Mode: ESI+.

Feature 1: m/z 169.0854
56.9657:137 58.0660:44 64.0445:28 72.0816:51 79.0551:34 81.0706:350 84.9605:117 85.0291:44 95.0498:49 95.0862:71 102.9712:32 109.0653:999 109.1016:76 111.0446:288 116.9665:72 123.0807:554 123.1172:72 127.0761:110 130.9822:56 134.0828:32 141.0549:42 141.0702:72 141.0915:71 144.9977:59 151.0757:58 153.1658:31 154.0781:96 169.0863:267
C9H13O3+; most likely C9H12O3 as [M+H]+. No structure assigned. Confidence 0.88.
Annotated peaks: m/z 169.0863 precursor; m/z 151.0757 C9H11O2+; m/z 141.0915 C8H13O2+; m/z 141.0549 C7H9O3+; m/z 127.0761 C7H11O2+; m/z 123.0807 C8H11O+; m/z 111.0446 C6H7O2+; m/z 109.0653 C7H9O+; m/z 95.0862 C7H11+; m/z 95.0498 C6H7O+; m/z 85.0291 C4H5O2+; m/z 81.0706 C6H9+
Candidates for C9H12O3 [M+H]+, with the chance of each: 3-methyl-2-(3-oxobutyl)-2H-furan-5-one, CC(=O)CCC1OC(=O)C=C1C 0.18; 3,5-dimethyl-5-(2-oxopropyl)furan-2-one, CC(=O)CC1(C)C=C(C)C(=O)O1 0.14; CC(=O)CCC1=C(C)COC1=O (in silico) 0.07; CC(=O)CC1OC(=O)C(C)=C1C (in silico) 0.03; something else 0.58

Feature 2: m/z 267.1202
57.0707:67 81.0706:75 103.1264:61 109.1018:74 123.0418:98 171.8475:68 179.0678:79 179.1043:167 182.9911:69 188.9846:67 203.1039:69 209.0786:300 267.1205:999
The ion is C12H20NaO5+. Confidence 0.92.
Annotated peaks: m/z 267.1205 precursor; m/z 209.0786 C9H14NaO4+; m/z 179.1043 C9H16NaO2+; m/z 179.0678 C8H12NaO3+; m/z 123.0418 C5H8NaO2+; m/z 109.1018 C8H13+; m/z 81.0706 C6H9+; m/z 57.0707 C4H9+

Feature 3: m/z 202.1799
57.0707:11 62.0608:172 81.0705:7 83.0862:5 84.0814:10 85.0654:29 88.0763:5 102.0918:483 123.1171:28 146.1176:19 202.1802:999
Level 2: 4-Hydroxy-1-(2-hydroxyethyl)-2,2,6,6-tetramethylpiperidine | C11H23NO2 | [M+H]+ | C1(O)CC(C)(C)N(CCO)C(C)(C)C1. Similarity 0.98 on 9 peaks.
Annotated peaks: m/z 202.1802 precursor; m/z 146.1176 C7H16NO2+; m/z 123.1171 C9H15+; m/z 102.0918 C5H12NO+; m/z 88.0763 C4H10NO+; m/z 85.0654 C5H9O+; m/z 84.0814 C5H10N+ tetrahydropyridinium (piperidine type); m/z 83.0862 C6H11+; m/z 81.0705 C6H9+; m/z 62.0608 C2H8NO+

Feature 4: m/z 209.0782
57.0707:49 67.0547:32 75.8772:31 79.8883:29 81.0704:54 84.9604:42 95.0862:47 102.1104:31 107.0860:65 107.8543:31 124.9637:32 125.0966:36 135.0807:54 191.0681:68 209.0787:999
The ion is C9H14NaO4+. Possibly formed in the source. Confidence 0.90.
Annotated peaks: m/z 209.0787 precursor; m/z 191.0681 C9H12NaO3+; m/z 135.0807 C9H11O+; m/z 125.0966 C8H13O+; m/z 107.0860 C8H11+; m/z 95.0862 C7H11+; m/z 81.0704 C6H9+; m/z 67.0547 C5H7+; m/z 57.0707 C4H9+

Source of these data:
Mass spectrometer: Q Exactive
Preparation in this study: Chemical standards in plate wells, analysed by LC-MS/MS on a Q Exactive.
Sample: material: chemical standards (plate 2); method: Q Exactive, re-run after instrument repair; run type: standard
Project: MSMS-Chooser - GNPS00002 CORRECT
